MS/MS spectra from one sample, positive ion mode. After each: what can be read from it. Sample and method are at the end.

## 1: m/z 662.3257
84.0448 <1>; 86.0965 <1>; 110.0715 <4> = C5H8N3+; 130.0500 <6> = C5H8NO3+; 147.0765 <28> = C5H11N2O3+; 176.0820 <1>; 221.1035 <14> = C10H13N4O2+; 223.0829 <8> = C9H11N4O3+; 227.1027 <6>; 231.0884 <4>
244.1293 <100>; 249.0982 <47>; 278.1244 <4>; 288.1090 <2>; 306.1194 <58>; 373.1996 <3>; 391.2094 <26>; 419.2041 <18>; 662.3251 <19> = C29H44N9O9+ precursor
-> Ion C29H44N9O9+, likely [M+H]+ of C29H43N9O9; structure open. Class: Polypeptides. (p = 0.97). tR 108 s.
Possible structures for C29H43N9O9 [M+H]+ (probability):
- 12% CC(C)CC(NC(=O)CNC(=O)C(Cc1cnc[nH]1)NC(=O)C1CCC(=O)N1)C(=O)N1CCCC1C(=O)NC(CCC(N)=O)C(=O)O (in silico)
- 9% CCC(C)C(NC(=O)CNC(=O)C(Cc1cnc[nH]1)NC(=O)C1CCC(=O)N1)C(=O)N1CCCC1C(=O)NC(CCC(N)=O)C(=O)O (in silico)
- 79% not listed

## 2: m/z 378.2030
86.0965 <6> = C5H12N+; 110.0714 <2>; 116.0709 <3>; 118.0862 <2>; 119.0492 <1>; 136.0758 <68> = C8H10NO+; 215.1394 <2>; 233.1287 <100> = C13H17N2O2+; 235.1441 <5> = C13H19N2O2+; 261.1233 <43> = C14H17N2O3+
264.1229 <2>; 279.1344 <3>; 281.1494 <32> = C14H21N2O4+ loss of C5H7NO; 378.2029 <16> = C19H28N3O5+ precursor
-> Ion C19H28N3O5+, likely [M+H]+ of C19H27N3O5; structure open. (p = 1.00). tR 108 s.
Possible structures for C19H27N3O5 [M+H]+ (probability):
- 48% Pro-Tyr-Val, CC(C)C(NC(=O)C(Cc1ccc(O)cc1)NC(=O)C1CCCN1)C(=O)O
- 52% not listed

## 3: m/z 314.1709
84.0445 <26> = C4H6NO+; 84.0809 <1>; 86.0966 <76> = C5H12N+; 90.0550 <66> = C3H8NO2+; 102.0548 <2>; 110.0715 <9> = C5H8N3+; 129.0659 <10> = C5H9N2O2+; 129.1022 <5> = C6H13N2O+; 130.0500 <1>; 141.0659 <9> = C6H9N2O2+
156.0777 <8> = C6H10N3O2+; 157.1341 <2>; 197.1284 <100> = C10H17N2O2+; 201.1234 <2>; 203.1390 <2>; 217.1180 <1>; 225.1241 <15> = C11H17N2O3+ loss of C3H7NO2
-> Ion formula C14H24N3O5+; adduct and structure open. (p = 1.00). tR 109 s.

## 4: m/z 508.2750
84.0812 <4> = C5H10N+; 86.0969 <5> = C5H12N+; 110.0713 <15> = C5H8N3+; 120.0809 <1>; 129.1028 <4> = C6H13N2O+; 141.1030 <1>; 156.0766 <1>; 169.0976 <1>; 187.1066 <1>; 209.1040 <2>
227.1143 <3>; 265.1162 <1>; 266.1218 <1>; 284.1293 <1>; 304.1982 <8>; 314.1767 <1>; 332.1942 <1>; 347.2073 <1>; 350.2068 <4>; 361.2234 <5>
389.2167 <1>; 391.2068 <1>; 407.2265 <40>; 419.2049 <1>; 446.2749 <17> = C21H37N5NaO4+ loss of CH2O3; 464.2498 <7>; 490.2670 <5>; 508.2749 <100> = C22H39N5NaO7+ precursor
-> Ion C22H39N5NaO7+, likely [M+Na]+ of C22H39N5O7; structure open. Class: Polypeptides. (p = 0.94). tR 109 s.

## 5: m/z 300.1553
84.0445 <12> = C4H6NO+; 86.0966 <100> = C5H12N+; 96.0444 <2>; 113.0710 <2>; 116.0707 <8> = C5H10NO2+; 132.1020 <32> = C6H14NO2+; 141.0657 <8> = C6H9N2O2+; 143.1180 <12> = C7H15N2O+; 157.1338 <3>; 169.0609 <12> = C7H9N2O3+
170.0815 <2>; 189.1235 <8> = C8H17N2O3+; 254.1499 <6> = C12H20N3O3+ loss of CH2O2
-> Ion C13H22N3O5+, likely [M+H]+ of C13H21N3O5; structure open. Class: Carboxylic acids and derivatives. (p = 0.88). tR 110 s.
Possible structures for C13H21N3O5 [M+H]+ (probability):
- 15% CC(C)CC(NC(=O)CNC(=O)C1CCC(=O)N1)C(=O)O (in silico)
- 85% not listed

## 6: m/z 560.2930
86.0965 <11> = C5H12N+; 101.0709 <1>; 116.0707 <1>; 140.0706 <3>; 168.0657 <3>; 185.0922 <3>; 199.1078 <4> = C9H15N2O3+; 203.1027 <20> = C8H15N2O4+; 211.1443 <1>; 217.1186 <100> = C9H17N2O4+
231.0977 <33> = C9H15N2O5+; 330.2022 <5> = C15H28N3O5+; 344.1818 <4>
-> Ion C24H42N5O10+, likely [M+H]+ of C24H41N5O10; structure open. Class: Polypeptides. (p = 0.99). tR 112 s.
Possible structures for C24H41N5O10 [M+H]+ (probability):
- 12% CCC(C)C(NC(=O)C(CCC(=O)O)NC(=O)C(N)C(C)O)C(=O)N1CCCC1C(=O)NC(C(=O)O)C(C)O (in silico)
- 7% CC(C)CC(NC(=O)C(CCC(=O)O)NC(=O)C(N)C(C)O)C(=O)N1CCCC1C(=O)NC(C(=O)O)C(C)O (in silico)
- 81% not listed

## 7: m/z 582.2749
86.0966 <1> = C5H12N+; 138.0525 <2> = C5H9NNaO2+; 142.0474 <4> = C4H9NNaO3+; 154.0835 <1>; 192.0267 <1> = C7H7NNaO4+; 209.0534 <3> = C7H10N2NaO4+; 227.0637 <1>; 233.1265 <4> = C11H18N2NaO2+; 236.0532 <2>; 239.1007 <2> = C9H16N2NaO4+
251.1366 <10> = C11H20N2NaO3+; 253.0802 <5> = C9H14N2NaO5+; 290.1834 <17>; 294.1417 <1>; 308.1584 <2> = C13H23N3NaO4+; 334.1749 <1>; 340.1476 <2>; 352.1845 <21>; 352.2271 <1>; 384.1746 <3>
390.1664 <1>; 437.1999 <6> = C18H30N4NaO7+; 476.2495 <6>; 481.2272 <13>; 520.2755 <8> = C23H39N5NaO7+ loss of CH2O3; 538.2499 <6>; 564.2676 <3>; 582.2748 <100> = C24H41N5NaO10+ precursor
-> Ion C24H41N5NaO10+, likely [M+Na]+ of C24H41N5O10; structure open. (p = 1.00). tR 112 s.

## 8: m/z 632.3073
84.0805 <7> = C5H10N+; 86.0965 <86> = C5H12N+; 104.0528 <25> = C4H10NS+; 129.1021 <8> = C6H13N2O+; 130.0684 <17> = C6H12NS+; 157.1335 <10> = C8H17N2O+; 175.0903 <55> = C7H15N2OS+; 183.1127 <4> = C9H15N2O2+; 185.1281 <8> = C9H17N2O2+; 195.0764 <8> = C9H11N2O3+
200.1391 <4>; 201.0689 <4>; 203.0847 <71>; 203.1028 <100>; 212.1040 <4>; 228.1348 <25> = C10H18N3O3+; 241.0823 <15>; 255.0809 <4>; 283.0921 <26> = C12H15N2O6+; 299.1345 <11>
299.1712 <10>; 300.1192 <11>; 316.1685 <25>; 317.1497 <25>; 385.1903 <5>; 402.2184 <4>; 430.2126 <35>; 632.3115 <14> = C26H46N7O9S+ precursor
-> Ion C26H46N7O9S+, likely [M+H]+ of C26H45N7O9S; structure open. (p = 0.91). tR 112 s.

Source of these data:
Acquired on: Q Exactive
Preparation in this study: Agar sections from petri dish cultures on LB; UHPLC C18 Kinetex column, water/acetonitrile with 0.1% formic acid gradient; Q Exactive positive mode data-dependent MS/MS.
This injection: medium: LB agar; run type: medium control
Project: Pseud Bac timecourse 2
